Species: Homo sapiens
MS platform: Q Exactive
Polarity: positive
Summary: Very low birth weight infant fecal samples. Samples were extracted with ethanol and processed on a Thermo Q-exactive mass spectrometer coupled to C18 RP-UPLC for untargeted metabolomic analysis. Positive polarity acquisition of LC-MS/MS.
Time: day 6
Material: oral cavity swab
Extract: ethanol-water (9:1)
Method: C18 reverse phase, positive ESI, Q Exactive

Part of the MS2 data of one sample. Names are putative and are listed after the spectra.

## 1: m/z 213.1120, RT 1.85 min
167.070/100 <C9H11O3+>;
177.091/82 <C11H13O2+>;
195.102/65 <C11H15O3+>;
153.091/59 <C9H13O2+>;
99.044/57 <C5H7O2+>;
213.113/50 <C11H17O4+ (precursor)>;
107.085/49 <C8H11+>;
135.080/48;
107.049/45 <C7H7O+>;
149.096/44;
93.070/43 <C7H9+>;
139.039/40 <C7H7O3+>;
125.096/40;
155.107/35 <C9H15O2+>;
167.107/34 <C10H15O2+>;
109.065/34 <C7H9O+>;
95.085/33 <C7H11+>;
163.075/33 <C10H11O2+>;
137.096/31 <C9H13O+>;
135.117/29 <C10H15+>;
159.117/25;
97.065/25 <C6H9O+>;
95.049/24 <C6H7O+>;
111.080/24 <C7H11O+>;
71.049/24 <C4H7O+>;
177.127/24;
83.086/23 <C6H11+>;
131.086/21 <C10H11+>
## 2: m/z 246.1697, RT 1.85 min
154.123/100 <C9H16NO+>;
83.086/66 <C6H11+>;
193.086/59;
211.096/45;
169.086/44 <C9H13O3+>;
246.170/42 <C12H24NO4+ (precursor)>;
109.101/41 <C8H13+>;
229.107/38;
165.091/32 <C10H13O2+>;
183.102/29 <C10H15O3+>;
56.050/27;
153.091/27 <C9H13O2+>;
211.132/27 <C12H19O3+>;
99.044/24 <C5H7O2+>;
137.096/24 <C9H13O+>;
119.085/23 <C9H11+>;
228.159/23 <C12H22NO3+>;
123.080/20;
193.122/17 <C12H17O2+>;
95.085/16 <C7H11+>;
129.055/16 <C6H9O3+>;
67.055/14 <C5H7+>;
69.070/14 <C5H9+>;
93.070/12 <C7H9+>;
125.096/12;
229.144/12 <C12H21O4+>;
133.101/11;
147.080/11 <C10H11O+>
## 3: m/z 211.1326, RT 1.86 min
83.086/100 <C6H11+>;
99.044/100 <C5H7O2+>;
133.101/63;
153.091/52 <C9H13O2+>;
109.065/51 <C7H9O+>;
193.086/49;
193.122/42 <C12H17O2+>;
93.070/37 <C7H9+>;
149.060/37 <C9H9O2+>;
135.080/33;
151.112/33 <C10H15O+>;
165.127/31 <C11H17O+>;
95.049/31 <C6H7O+>;
129.054/30 <C6H9O3+>;
123.080/28;
107.085/28 <C8H11+>;
105.070/27 <C8H9+>;
119.085/26 <C9H11+>;
165.091/25 <C10H13O2+>;
147.080/25 <C10H11O+>;
71.049/23 <C4H7O+>;
55.055/22 <C4H7+>;
175.112/22 <C12H15O+>;
83.049/21 <C5H7O+>;
95.085/21 <C7H11+>;
81.070/21 <C6H9+>;
101.060/21 <C5H9O2+>;
167.070/21 <C9H11O3+>
## 4: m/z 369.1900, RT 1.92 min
369.188/100 <C19H29O7+ (precursor)>;
351.178/7 <C19H27O6+>;
99.044/4 <C5H7O2+>;
95.049/3 <C6H7O+>;
109.065/3 <C7H9O+>;
125.096/2;
123.080/2;
125.060/2 <C7H9O2+>;
127.075/2 <C7H11O2+>;
107.085/2 <C8H11+>;
97.065/2 <C6H9O+>;
83.049/2 <C5H7O+>;
351.216/2;
149.096/2;
121.065/2 <C8H9O+>;
71.049/2 <C4H7O+>;
93.070/2 <C7H9+>;
111.080/2 <C7H11O+>;
139.076/2 <C8H11O2+>;
333.169/2 <C19H25O5+>;
81.070/2 <C6H9+>;
161.096/2 <C11H13O+>;
95.085/2 <C7H11+>;
165.091/2 <C10H13O2+>;
145.101/2 <C11H13+>;
181.086/2 <C10H13O3+>;
167.070/2 <C9H11O3+>;
137.060/2 <C8H9O2+>
## 5: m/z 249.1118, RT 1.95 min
249.112/100 <C14H17O4+ (precursor)>;
159.080/26 <C11H11O+>;
187.075/22 <C12H11O2+>;
131.085/13 <C10H11+>;
189.091/12 <C12H13O2+>;
204.078/11 <C12H12O3+•>;
129.070/8 <C10H9+>;
231.101/8 <C14H15O3+>;
161.096/7 <C11H13O+>;
157.065/6 <C11H9O+>;
171.080/6 <C12H11O+>;
221.117/4 <C13H17O3+>;
199.075/3 <C13H11O2+>;
216.078/3 <C13H12O3+•>;
143.086/3 <C11H11+>;
188.079/3;
173.060/3 <C11H9O2+>;
170.072/3 <C12H10O+•>;
160.084/3;
145.065/3 <C10H9O+>;
141.070/3 <C11H9+>;
144.057/3 <C10H8O+•>;
205.084/2;
128.062/2;
219.101/2 <C13H15O3+>;
133.065/2 <C9H9O+>;
175.075/2 <C11H11O2+>;
198.067/2
## 6: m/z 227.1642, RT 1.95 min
123.080/100;
151.112/45 <C10H15O+>;
109.101/44 <C8H13+>;
209.154/41 <C13H21O2+>;
71.049/33 <C4H7O+>;
133.101/33;
127.112/28 <C8H15O+>;
191.143/21 <C13H19O+>;
173.132/19 <C13H17+>;
99.044/16 <C5H7O2+>;
135.080/15;
119.085/13 <C9H11+>;
85.065/13 <C5H9O+>;
107.085/12 <C8H11+>;
141.091/11 <C8H13O2+>;
149.132/11 <C11H17+>;
93.070/10 <C7H9+>;
99.080/10 <C6H11O+>;
121.101/10;
95.085/9 <C7H11+>;
124.084/9;
111.080/9 <C7H11O+>;
131.085/8 <C10H11+>;
105.070/7 <C8H9+>;
149.096/7;
81.070/7 <C6H9+>;
210.157/7;
109.065/7 <C7H9O+>
## 7: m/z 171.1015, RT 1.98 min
143.107/100 <C8H15O2+>;
125.096/58;
107.085/46 <C8H11+>;
71.049/34 <C4H7O+>;
153.091/26 <C9H13O2+>;
97.101/15 <C7H13+>;
171.102/12 <C9H15O3+ (precursor)>;
81.070/11 <C6H9+>;
85.065/10 <C5H9O+>;
144.110/9;
111.044/9 <C6H7O2+>;
83.086/6 <C6H11+>;
126.099/5;
55.055/5 <C4H7+>;
69.034/5 <C4H5O+>;
108.089/5;
83.049/4 <C5H7O+>;
93.070/4 <C7H9+>;
79.054/4;
109.101/3;
154.094/3;
73.065/3;
111.080/3;
97.065/3;
99.044/2;
67.055/2;
95.049/2;
69.070/2
## 8: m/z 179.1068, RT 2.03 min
133.101/100;
179.107/60 <C11H15O2+ (precursor)>;
161.096/42 <C11H13O+>;
119.086/40 <C9H11+>;
105.070/26 <C8H9+>;
71.049/20 <C4H7O+>;
151.112/20 <C10H15O+>;
91.054/18 <C7H7+>;
107.049/18 <C7H7O+>;
93.070/16 <C7H9+>;
107.086/16 <C8H11+>;
137.096/16 <C9H13O+>;
121.065/15 <C8H9O+>;
109.065/15 <C7H9O+>;
95.049/13 <C6H7O+>;
121.101/13;
134.105/12;
119.049/11 <C8H7O+>;
143.086/10 <C11H11+>;
109.101/9 <C8H13+>;
81.070/9 <C6H9+>;
55.018/9 <C3H3O+>;
147.044/8;
133.065/7 <C9H9O+>;
137.060/7 <C8H9O2+>;
150.055/7;
95.085/7 <C7H11+>;
79.054/6 <C6H7+>

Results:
1 (213.1120): Tentative composition C11H17O4+.
2 (246.1697): Composition C12H24NO4+; not identified further.
3 (211.1326): Composition C12H19O3+; not identified further.
4 (369.1900): Precursor ion composition C19H29O7+; no structure assigned.
5 (249.1118): Composition C14H17O4+; not identified further.
6 (227.1642): Composition C13H23O3+; not identified further.
7 (171.1015): Composition C9H15O3+; not identified further.
8 (179.1068): Composition C11H15O2+; not identified further.
